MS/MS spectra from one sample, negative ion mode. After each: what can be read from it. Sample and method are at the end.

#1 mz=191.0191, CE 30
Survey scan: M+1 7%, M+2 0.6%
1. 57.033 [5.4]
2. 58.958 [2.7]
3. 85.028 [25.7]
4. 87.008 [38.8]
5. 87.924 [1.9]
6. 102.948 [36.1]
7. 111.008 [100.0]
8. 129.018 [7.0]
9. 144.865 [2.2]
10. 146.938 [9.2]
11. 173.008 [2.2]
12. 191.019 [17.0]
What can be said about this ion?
C6H8O7, seen as [M-H]-. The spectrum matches Citric acid, O=C(O)CC(O)(CC(=O)O)C(=O)O (MSI level 2). Class: Organic acids and derivatives / Carboxylic acids and derivatives. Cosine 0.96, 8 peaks. Retention time: 11.6 min.
Annotated peaks: 57.033: C3H5O-; 85.028: C4H5O2-; 87.008: C3H3O3-; 111.008: C5H3O3- (loss of CH4O4); 129.018: C5H5O4- (loss of CH2O3); 173.008: C6H5O6- (loss of H2O); 191.019: precursor

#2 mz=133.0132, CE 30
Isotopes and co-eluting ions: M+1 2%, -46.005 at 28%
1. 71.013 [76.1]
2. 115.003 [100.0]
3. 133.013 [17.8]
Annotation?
Composition C4H5O5-; not identified further. Confidence 0.92. Retention time: 11.6 min.
Annotated peaks: 71.013: C3H3O2- (loss of CH2O3); 115.003: C4H3O4- (loss of H2O); 133.013: precursor

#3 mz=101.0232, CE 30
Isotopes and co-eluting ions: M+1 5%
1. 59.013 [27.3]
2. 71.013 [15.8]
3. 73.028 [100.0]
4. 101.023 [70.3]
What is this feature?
Composition C4H5O3-; not identified further. Confidence 0.91. Retention time: 11.6 min.
Annotated peaks: 59.013: C2H3O2- (loss of C2H2O); 71.013: C3H3O2- (loss of CH2O); 73.028: C3H5O2- (loss of CO); 101.023: precursor

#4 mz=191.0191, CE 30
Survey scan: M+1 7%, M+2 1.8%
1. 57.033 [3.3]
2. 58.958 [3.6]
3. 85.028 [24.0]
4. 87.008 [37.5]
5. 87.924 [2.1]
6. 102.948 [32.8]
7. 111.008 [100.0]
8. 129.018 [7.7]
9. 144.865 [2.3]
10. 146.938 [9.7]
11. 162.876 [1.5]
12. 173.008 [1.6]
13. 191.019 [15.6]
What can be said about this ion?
[M-H]- of Citric acid (C6H8O7); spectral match. O=C(O)CC(O)(CC(=O)O)C(=O)O. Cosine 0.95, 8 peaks. Retention time: 11.6 min.
Annotated peaks: 57.033: C3H5O-; 85.028: C4H5O2-; 87.008: C3H3O3-; 111.008: C5H3O3- (loss of CH4O4); 129.018: C5H5O4- (loss of CH2O3); 173.008: C6H5O6- (loss of H2O); 191.019: precursor

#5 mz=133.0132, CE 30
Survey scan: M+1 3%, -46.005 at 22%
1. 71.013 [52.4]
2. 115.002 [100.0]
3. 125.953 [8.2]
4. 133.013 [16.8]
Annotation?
Composition C4H5O5-; not identified further. Confidence 0.92. Retention time: 11.6 min.
Annotated peaks: 71.013: C3H3O2- (loss of CH2O3); 115.002: C4H3O4- (loss of H2O); 133.013: precursor

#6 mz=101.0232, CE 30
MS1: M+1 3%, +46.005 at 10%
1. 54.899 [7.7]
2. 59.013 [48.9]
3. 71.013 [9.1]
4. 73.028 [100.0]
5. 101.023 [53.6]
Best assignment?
Composition C4H5O3-; not identified further. Confidence 0.91. Retention time: 11.7 min.
Annotated peaks: 59.013: C2H3O2- (loss of C2H2O); 71.013: C3H3O2- (loss of CH2O); 73.028: C3H5O2- (loss of CO); 101.023: precursor

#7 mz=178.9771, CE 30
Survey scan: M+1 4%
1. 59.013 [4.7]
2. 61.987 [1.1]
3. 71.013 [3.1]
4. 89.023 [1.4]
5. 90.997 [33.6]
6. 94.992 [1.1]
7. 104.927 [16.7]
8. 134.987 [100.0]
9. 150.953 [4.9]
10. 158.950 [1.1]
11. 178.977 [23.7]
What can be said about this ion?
Unassigned. Retention time: 11.7 min.

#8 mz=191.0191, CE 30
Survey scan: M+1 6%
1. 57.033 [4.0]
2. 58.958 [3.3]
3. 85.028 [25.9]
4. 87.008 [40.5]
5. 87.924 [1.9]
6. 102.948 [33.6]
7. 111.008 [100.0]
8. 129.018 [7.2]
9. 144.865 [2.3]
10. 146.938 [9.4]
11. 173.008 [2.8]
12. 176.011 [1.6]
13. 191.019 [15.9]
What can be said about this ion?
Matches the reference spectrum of Citric acid. Formula C6H8O7, ion [M-H]-, structure O=C(O)CC(O)(CC(=O)O)C(=O)O. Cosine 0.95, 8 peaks. Retention time: 11.7 min.
Annotated peaks: 57.033: C3H5O-; 85.028: C4H5O2-; 87.008: C3H3O3-; 111.008: C5H3O3- (loss of CH4O4); 129.018: C5H5O4- (loss of CH2O3); 173.008: C6H5O6- (loss of H2O); 191.019: precursor

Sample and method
Organism: Arabidopsis thaliana
Instrument: Thermo Q Exactive HF hybrid Orbitrap
Sample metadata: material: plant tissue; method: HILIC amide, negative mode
Title: Arabidopsis Nit1 knockout metabolomics
